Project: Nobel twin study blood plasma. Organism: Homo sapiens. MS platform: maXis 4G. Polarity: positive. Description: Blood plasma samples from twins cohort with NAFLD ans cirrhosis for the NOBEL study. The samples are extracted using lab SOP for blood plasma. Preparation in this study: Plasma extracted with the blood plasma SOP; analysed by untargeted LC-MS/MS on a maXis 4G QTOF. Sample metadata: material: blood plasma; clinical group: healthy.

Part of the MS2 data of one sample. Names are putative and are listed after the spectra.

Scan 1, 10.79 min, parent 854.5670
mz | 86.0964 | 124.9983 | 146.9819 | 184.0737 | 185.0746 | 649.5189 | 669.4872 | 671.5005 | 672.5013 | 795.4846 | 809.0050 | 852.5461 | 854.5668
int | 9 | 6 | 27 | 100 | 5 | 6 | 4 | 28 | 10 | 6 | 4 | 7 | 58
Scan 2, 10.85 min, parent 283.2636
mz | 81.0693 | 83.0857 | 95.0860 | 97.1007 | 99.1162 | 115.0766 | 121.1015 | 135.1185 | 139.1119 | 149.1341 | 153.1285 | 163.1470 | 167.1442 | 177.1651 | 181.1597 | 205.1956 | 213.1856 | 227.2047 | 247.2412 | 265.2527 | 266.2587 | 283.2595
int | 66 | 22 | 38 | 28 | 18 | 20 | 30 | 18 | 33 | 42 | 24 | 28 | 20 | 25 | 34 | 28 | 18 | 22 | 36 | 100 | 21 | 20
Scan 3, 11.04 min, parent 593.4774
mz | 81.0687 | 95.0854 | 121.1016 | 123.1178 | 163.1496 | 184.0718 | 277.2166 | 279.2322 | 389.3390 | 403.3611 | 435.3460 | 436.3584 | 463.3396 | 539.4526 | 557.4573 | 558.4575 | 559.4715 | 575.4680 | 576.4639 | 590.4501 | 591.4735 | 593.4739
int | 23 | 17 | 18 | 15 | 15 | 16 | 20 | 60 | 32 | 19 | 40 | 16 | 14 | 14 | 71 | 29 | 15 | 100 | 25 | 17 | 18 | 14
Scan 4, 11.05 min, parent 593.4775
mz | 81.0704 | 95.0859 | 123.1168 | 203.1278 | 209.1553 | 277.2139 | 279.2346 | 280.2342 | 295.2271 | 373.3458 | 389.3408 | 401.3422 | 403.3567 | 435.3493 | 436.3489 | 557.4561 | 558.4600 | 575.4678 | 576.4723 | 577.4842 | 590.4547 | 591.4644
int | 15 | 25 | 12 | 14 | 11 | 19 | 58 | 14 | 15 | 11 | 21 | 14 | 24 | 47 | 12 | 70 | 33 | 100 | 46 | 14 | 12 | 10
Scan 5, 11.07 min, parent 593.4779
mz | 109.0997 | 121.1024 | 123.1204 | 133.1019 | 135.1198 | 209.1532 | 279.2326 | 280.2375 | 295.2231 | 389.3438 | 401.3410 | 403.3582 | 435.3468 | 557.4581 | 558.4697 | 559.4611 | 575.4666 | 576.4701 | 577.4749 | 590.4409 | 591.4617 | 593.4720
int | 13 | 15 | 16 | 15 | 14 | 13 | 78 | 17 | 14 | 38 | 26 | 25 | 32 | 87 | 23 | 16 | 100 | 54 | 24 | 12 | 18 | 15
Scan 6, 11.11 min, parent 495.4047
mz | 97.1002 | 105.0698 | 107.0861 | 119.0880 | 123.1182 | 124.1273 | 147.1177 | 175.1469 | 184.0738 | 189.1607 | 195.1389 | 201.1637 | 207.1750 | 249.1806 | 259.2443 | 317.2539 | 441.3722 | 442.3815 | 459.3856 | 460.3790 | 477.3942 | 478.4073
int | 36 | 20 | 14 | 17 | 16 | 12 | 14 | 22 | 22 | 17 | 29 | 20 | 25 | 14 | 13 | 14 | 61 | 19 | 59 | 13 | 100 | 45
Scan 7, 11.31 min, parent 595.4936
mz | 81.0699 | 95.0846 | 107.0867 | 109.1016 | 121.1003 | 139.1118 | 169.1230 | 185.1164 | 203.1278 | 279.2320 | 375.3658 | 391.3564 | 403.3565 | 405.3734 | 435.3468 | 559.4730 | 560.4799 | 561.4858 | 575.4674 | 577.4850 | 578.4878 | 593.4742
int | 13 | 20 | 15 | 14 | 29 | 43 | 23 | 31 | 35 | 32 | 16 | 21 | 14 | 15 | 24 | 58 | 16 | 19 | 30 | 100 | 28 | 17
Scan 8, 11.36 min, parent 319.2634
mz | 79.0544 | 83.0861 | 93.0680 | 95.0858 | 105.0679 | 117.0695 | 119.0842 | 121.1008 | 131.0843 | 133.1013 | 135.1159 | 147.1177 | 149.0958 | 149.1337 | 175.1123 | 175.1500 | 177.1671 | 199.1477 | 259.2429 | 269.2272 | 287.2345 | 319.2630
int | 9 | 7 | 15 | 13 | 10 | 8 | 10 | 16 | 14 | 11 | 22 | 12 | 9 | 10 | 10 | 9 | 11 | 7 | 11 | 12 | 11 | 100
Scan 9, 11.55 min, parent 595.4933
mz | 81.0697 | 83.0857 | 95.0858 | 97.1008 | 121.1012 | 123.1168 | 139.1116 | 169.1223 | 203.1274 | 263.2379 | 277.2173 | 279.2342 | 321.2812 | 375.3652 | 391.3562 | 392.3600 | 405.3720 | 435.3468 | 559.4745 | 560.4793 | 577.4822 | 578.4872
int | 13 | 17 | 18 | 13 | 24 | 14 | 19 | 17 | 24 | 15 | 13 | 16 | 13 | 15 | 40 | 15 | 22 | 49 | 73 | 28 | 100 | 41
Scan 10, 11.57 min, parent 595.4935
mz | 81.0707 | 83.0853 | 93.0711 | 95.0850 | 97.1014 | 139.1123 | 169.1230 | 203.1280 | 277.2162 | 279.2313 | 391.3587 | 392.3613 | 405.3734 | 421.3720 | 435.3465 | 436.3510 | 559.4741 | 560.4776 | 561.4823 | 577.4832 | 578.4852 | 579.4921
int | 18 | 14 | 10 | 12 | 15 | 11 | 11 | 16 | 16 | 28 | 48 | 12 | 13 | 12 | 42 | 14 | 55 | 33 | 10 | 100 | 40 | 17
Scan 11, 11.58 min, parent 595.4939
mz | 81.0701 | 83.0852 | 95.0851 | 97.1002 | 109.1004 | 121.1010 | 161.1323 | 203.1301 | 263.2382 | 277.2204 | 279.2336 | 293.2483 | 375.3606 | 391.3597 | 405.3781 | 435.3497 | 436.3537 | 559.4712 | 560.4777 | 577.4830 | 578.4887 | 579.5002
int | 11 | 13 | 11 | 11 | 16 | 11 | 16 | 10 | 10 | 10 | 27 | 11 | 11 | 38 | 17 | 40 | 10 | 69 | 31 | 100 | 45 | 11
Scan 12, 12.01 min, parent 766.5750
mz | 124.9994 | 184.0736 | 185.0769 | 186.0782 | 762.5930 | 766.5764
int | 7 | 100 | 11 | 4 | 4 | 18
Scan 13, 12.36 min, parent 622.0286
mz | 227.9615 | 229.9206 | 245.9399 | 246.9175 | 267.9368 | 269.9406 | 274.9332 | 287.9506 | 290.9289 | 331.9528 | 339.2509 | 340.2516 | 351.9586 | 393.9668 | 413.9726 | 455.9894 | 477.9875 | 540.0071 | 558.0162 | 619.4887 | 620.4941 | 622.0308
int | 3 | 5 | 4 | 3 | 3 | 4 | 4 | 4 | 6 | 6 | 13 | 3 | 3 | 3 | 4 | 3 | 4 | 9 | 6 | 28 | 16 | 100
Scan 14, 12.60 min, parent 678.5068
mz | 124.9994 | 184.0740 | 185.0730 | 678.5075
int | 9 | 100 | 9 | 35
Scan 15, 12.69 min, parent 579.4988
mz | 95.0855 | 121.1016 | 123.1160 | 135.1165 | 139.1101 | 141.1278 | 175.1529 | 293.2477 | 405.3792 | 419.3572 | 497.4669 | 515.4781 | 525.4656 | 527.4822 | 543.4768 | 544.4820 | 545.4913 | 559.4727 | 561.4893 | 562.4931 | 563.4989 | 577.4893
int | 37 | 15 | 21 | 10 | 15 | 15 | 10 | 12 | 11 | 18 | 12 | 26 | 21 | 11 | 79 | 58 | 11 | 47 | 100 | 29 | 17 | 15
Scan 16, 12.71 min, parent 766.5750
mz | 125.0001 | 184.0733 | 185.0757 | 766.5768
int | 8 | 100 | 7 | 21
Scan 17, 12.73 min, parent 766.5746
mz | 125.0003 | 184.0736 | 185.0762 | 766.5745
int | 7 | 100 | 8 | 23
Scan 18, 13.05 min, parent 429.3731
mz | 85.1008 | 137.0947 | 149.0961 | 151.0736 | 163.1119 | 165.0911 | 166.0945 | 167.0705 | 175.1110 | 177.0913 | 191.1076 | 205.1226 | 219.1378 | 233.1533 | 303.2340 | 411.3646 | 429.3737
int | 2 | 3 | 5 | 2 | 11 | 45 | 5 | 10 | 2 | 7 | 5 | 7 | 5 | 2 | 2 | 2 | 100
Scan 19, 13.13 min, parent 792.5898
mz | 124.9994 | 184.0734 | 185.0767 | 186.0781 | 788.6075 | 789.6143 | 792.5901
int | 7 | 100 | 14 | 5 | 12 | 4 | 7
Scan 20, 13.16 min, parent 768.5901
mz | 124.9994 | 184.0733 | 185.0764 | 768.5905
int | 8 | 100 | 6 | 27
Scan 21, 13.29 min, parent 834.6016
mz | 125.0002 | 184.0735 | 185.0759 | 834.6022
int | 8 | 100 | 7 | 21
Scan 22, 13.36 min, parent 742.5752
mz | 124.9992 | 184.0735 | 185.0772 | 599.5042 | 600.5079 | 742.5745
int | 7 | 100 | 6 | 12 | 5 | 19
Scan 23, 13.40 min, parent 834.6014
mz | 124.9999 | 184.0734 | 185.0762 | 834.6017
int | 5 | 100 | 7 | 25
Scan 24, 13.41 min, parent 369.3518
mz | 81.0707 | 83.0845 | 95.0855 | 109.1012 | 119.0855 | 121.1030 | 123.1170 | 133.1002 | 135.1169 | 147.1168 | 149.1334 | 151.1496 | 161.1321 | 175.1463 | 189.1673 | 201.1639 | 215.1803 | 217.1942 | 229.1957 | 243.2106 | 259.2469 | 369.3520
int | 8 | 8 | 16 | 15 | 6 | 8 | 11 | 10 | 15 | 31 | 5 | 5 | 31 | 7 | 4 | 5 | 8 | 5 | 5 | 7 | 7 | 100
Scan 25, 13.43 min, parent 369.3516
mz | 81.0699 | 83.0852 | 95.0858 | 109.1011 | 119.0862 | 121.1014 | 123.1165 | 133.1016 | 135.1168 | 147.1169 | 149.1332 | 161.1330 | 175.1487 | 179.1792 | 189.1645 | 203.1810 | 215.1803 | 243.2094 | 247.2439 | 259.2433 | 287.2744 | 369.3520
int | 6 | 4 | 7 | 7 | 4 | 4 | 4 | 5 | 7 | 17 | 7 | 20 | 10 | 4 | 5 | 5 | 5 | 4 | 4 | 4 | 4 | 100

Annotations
1 (854.5670): Composition C48H82NNaO8P+; not identified further. Likely class: Glycerophospholipids.
Assigned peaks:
- m/z 854.5668 C48H82NNaO8P+ (precursor)
- m/z 146.9819 C2H5NaO4P+
- m/z 86.0964 C5H12N+
2 (283.2636): Composition C18H35O2+; not identified further.
Assigned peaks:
- m/z 265.2527 C18H33O+ loss of H2O
- m/z 247.2412 C18H31+ loss of 2 H2O
- m/z 213.1856 C13H25O2+ loss of C5H10
- m/z 205.1956 C15H25+ loss of C3H10O2
- m/z 181.1597 C12H21O+
- m/z 139.1119 C9H15O+
- m/z 121.1015 C9H13+
- m/z 99.1162 C7H15+
- m/z 97.1007 C7H13+
- m/z 95.0860 C7H11+
- m/z 83.0857 C6H11+
- m/z 81.0693 C6H9+
3 (593.4774): Composition C36H65O6+; not identified further.
Assigned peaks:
- m/z 593.4739 C36H65O6+ (precursor)
- m/z 575.4680 C36H63O5+ loss of H2O
- m/z 557.4573 C36H61O4+ loss of 2 H2O
- m/z 435.3460 C27H47O4+
- m/z 279.2322 C18H31O2+
- m/z 277.2166 C18H29O2+
- m/z 123.1178 C9H15+
- m/z 121.1016 C9H13+
- m/z 95.0854 C7H11+
4 (593.4775): Composition C36H65O6+; not identified further.
Assigned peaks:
- m/z 575.4678 C36H63O5+ loss of H2O
- m/z 557.4561 C36H61O4+ loss of 2 H2O
- m/z 403.3567 C27H47O2+
- m/z 401.3422 C27H45O2+
- m/z 389.3408 C26H45O2+
- m/z 373.3458 C26H45O+
- m/z 295.2271 C18H31O3+
- m/z 203.1278 C10H19O4+
- m/z 123.1168 C9H15+
- m/z 95.0859 C7H11+
- m/z 81.0704 C6H9+
5 (593.4779): Composition C36H65O6+; not identified further.
Assigned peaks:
- m/z 593.4720 C36H65O6+ (precursor)
- m/z 575.4666 C36H63O5+ loss of H2O
- m/z 557.4581 C36H61O4+ loss of 2 H2O
- m/z 435.3468 C27H47O4+
- m/z 403.3582 C27H47O2+
- m/z 401.3410 C27H45O2+
- m/z 279.2326 C18H31O2+
- m/z 209.1532 C13H21O2+
- m/z 133.1019 C10H13+
6 (495.4047): Composition C30H55O5+; not identified further.
Assigned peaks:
- m/z 477.3942 C30H53O4+ loss of H2O
- m/z 459.3856 C30H51O3+ loss of 2 H2O
- m/z 442.3815 C30H50O2+•
- m/z 441.3722 C30H49O2+ loss of 3 H2O
- m/z 207.1750 C14H23O+
- m/z 201.1637 C15H21+
- m/z 195.1389 C12H19O2+
- m/z 184.0738 C9H12O4+•
- m/z 147.1177 C11H15+
- m/z 107.0861 C8H11+
- m/z 105.0698 C8H9+
7 (595.4936): Tentative composition C36H67O6+.
Assigned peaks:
- m/z 577.4850 C36H65O5+ loss of H2O
- m/z 560.4799 C36H64O4+•
- m/z 559.4730 C36H63O4+ loss of 2 H2O
- m/z 435.3468 C27H47O4+
- m/z 405.3734 C27H49O2+
- m/z 403.3565 C27H47O2+
- m/z 391.3564 C26H47O2+
- m/z 279.2320 C18H31O2+
- m/z 203.1278 C10H19O4+
- m/z 185.1164 C10H17O3+
- m/z 169.1230 C10H17O2+
- m/z 139.1118 C9H15O+
- m/z 121.1003 C9H13+
- m/z 109.1016 C8H13+
- m/z 95.0846 C7H11+
- m/z 81.0699 C6H9+
8 (319.2634): Composition C21H35O2+; not identified further.
Assigned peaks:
- m/z 319.2630 C21H35O2+ (precursor)
- m/z 269.2272 C20H29+ loss of CH6O2
- m/z 259.2429 C19H31+ loss of C2H4O2
- m/z 175.1123 C12H15O+
- m/z 149.0958 C10H13O+
- m/z 147.1177 C11H15+
- m/z 135.1159 C10H15+
- m/z 133.1013 C10H13+
- m/z 121.1008 C9H13+
- m/z 117.0695 C9H9+
- m/z 95.0858 C7H11+
- m/z 83.0861 C6H11+
- m/z 79.0544 C6H7+
Chance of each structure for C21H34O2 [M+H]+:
- CCC1(C)CCC2C(=CCC3C(C)(C(=O)OC)CCCC23C)C1, p=0.14
- COC(=O)C1(C)CCCC2(C)C3CCC(C(C)C)=CC3CCC12, p=0.09
- none of these, p=0.77
9 (595.4933): Composition C36H67O6+; not identified further.
Assigned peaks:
- m/z 577.4822 C36H65O5+ loss of H2O
- m/z 559.4745 C36H63O4+ loss of 2 H2O
- m/z 435.3468 C27H47O4+
- m/z 405.3720 C27H49O2+
- m/z 391.3562 C26H47O2+
- m/z 277.2173 C18H29O2+
- m/z 263.2379 C18H31O+
- m/z 203.1274 C10H19O4+
- m/z 169.1223 C10H17O2+
- m/z 139.1116 C9H15O+
- m/z 123.1168 C9H15+
- m/z 121.1012 C9H13+
- m/z 97.1008 C7H13+
- m/z 95.0858 C7H11+
- m/z 83.0857 C6H11+
- m/z 81.0697 C6H9+
10 (595.4935): Tentative composition C36H67O6+.
Assigned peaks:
- m/z 577.4832 C36H65O5+ loss of H2O
- m/z 559.4741 C36H63O4+ loss of 2 H2O
- m/z 435.3465 C27H47O4+
- m/z 405.3734 C27H49O2+
- m/z 391.3587 C26H47O2+
- m/z 279.2313 C18H31O2+
- m/z 277.2162 C18H29O2+
- m/z 203.1280 C10H19O4+
- m/z 169.1230 C10H17O2+
- m/z 139.1123 C9H15O+
- m/z 97.1014 C7H13+
- m/z 95.0850 C7H11+
- m/z 83.0853 C6H11+
- m/z 81.0707 C6H9+
11 (595.4939): Composition C36H67O6+; not identified further.
Assigned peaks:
- m/z 577.4830 C36H65O5+ loss of H2O
- m/z 560.4777 C36H64O4+•
- m/z 559.4712 C36H63O4+ loss of 2 H2O
- m/z 293.2483 C19H33O2+
- m/z 263.2382 C18H31O+
- m/z 161.1323 C12H17+
- m/z 121.1010 C9H13+
- m/z 109.1004 C8H13+
- m/z 95.0851 C7H11+
- m/z 83.0852 C6H11+
- m/z 81.0701 C6H9+
12 (766.5750): Lipid: PC O-36:5 (C44H80NO7P, [M+H]+).
Assigned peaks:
- m/z 766.5764 C44H81NO7P+ (precursor)
- m/z 184.0736 C5H15NO4P+
- m/z 124.9994 C2H6O4P+
13 (622.0286): Unassigned.
14 (678.5068): phosphatidylcholine; PC 28:0; C36H72NO8P; [M+H]+.
Assigned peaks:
- m/z 678.5075 C36H73NO8P+ (precursor)
- m/z 184.0740 C5H15NO4P+
- m/z 124.9994 C2H6O4P+
15 (579.4988): Composition C36H67O5+; not identified further.
Assigned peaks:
- m/z 561.4893 C36H65O4+ loss of H2O
- m/z 543.4768 C36H63O3+ loss of 2 H2O
- m/z 525.4656 C36H61O2+ loss of 3 H2O
- m/z 293.2477 C19H33O2+
- m/z 141.1278 C9H17O+
- m/z 135.1165 C10H15+
- m/z 123.1160 C9H15+
- m/z 121.1016 C9H13+
- m/z 95.0855 C7H11+
16 (766.5750): Level 3: PC O-36:5 | C44H80NO7P | [M+H]+.
Assigned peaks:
- m/z 766.5768 C44H81NO7P+ (precursor)
- m/z 184.0733 C5H15NO4P+
- m/z 125.0001 C2H6O4P+
17 (766.5746): Lipid: PC O-36:5 (C44H80NO7P, [M+H]+).
Assigned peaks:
- m/z 766.5745 C44H81NO7P+ (precursor)
- m/z 184.0736 C5H15NO4P+
- m/z 125.0003 C2H6O4P+
18 (429.3731): Tentative composition C29H49O2+.
Assigned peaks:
- m/z 429.3737 C29H49O2+ (precursor)
- m/z 233.1533 C15H21O2+
- m/z 219.1378 C14H19O2+
- m/z 205.1226 C13H17O2+
- m/z 191.1076 C12H15O2+
- m/z 177.0913 C11H13O2+
- m/z 175.1110 C12H15O+
- m/z 165.0911 C10H13O2+
- m/z 163.1119 C11H15O+
- m/z 149.0961 C10H13O+
- m/z 85.1008 C6H13+
19 (792.5898): Lipid: PC O-38:6 (C46H82NO7P, [M+H]+). Sum composition; the individual chains are not resolved.
Assigned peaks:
- m/z 792.5901 C46H83NO7P+ (precursor)
- m/z 184.0734 C5H15NO4P+
- m/z 124.9994 C2H6O4P+
20 (768.5901): [M+H]+ of PC O-36:4, C44H82NO7P (rule-based lipid annotation).
Assigned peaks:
- m/z 768.5905 C44H83NO7P+ (precursor)
- m/z 184.0733 C5H15NO4P+
- m/z 124.9994 C2H6O4P+
21 (834.6016): phosphatidylcholine; PC 40:6; C48H84NO8P; [M+H]+.
Assigned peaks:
- m/z 834.6022 C48H85NO8P+ (precursor)
- m/z 184.0735 C5H15NO4P+
- m/z 125.0002 C2H6O4P+
22 (742.5752): Level 3: PC O-34:3 | C42H80NO7P | [M+H]+.
Assigned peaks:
- m/z 742.5745 C42H81NO7P+ (precursor)
- m/z 599.5042 C39H67O4+
- m/z 184.0735 C5H15NO4P+
- m/z 124.9992 C2H6O4P+
23 (834.6014): Lipid PC 40:6 (C48H84NO8P, [M+H]+); chains and positions are not fixed.
Assigned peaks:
- m/z 834.6017 C48H85NO8P+ (precursor)
- m/z 184.0734 C5H15NO4P+
- m/z 124.9999 C2H6O4P+
24 (369.3518): Composition C27H45+; not identified further. Likely class: Steroids and steroid derivatives.
Assigned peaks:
- m/z 369.3520 C27H45+ (precursor)
- m/z 243.2106 C18H27+
- m/z 229.1957 C17H25+
- m/z 217.1942 C16H25+
- m/z 215.1803 C16H23+
- m/z 201.1639 C15H21+
- m/z 161.1321 C12H17+
- m/z 149.1334 C11H17+
- m/z 147.1168 C11H15+
- m/z 135.1169 C10H15+
- m/z 123.1170 C9H15+
- m/z 119.0855 C9H11+
- m/z 109.1012 C8H13+
- m/z 95.0855 C7H11+
- m/z 81.0707 C6H9+
25 (369.3516): Composition C27H45+; not identified further. Likely class: Steroids and steroid derivatives.
Assigned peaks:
- m/z 369.3520 C27H45+ (precursor)
- m/z 287.2744 C21H35+ loss of C6H10
- m/z 259.2433 C19H31+
- m/z 215.1803 C16H23+
- m/z 189.1645 C14H21+
- m/z 179.1792 C13H23+
- m/z 175.1487 C13H19+
- m/z 161.1330 C12H17+
- m/z 149.1332 C11H17+
- m/z 147.1169 C11H15+
- m/z 135.1168 C10H15+
- m/z 133.1016 C10H13+
- m/z 123.1165 C9H15+
- m/z 121.1014 C9H13+
- m/z 119.0862 C9H11+
- m/z 109.1011 C8H13+
- m/z 95.0858 C7H11+
- m/z 83.0852 C6H11+
- m/z 81.0699 C6H9+
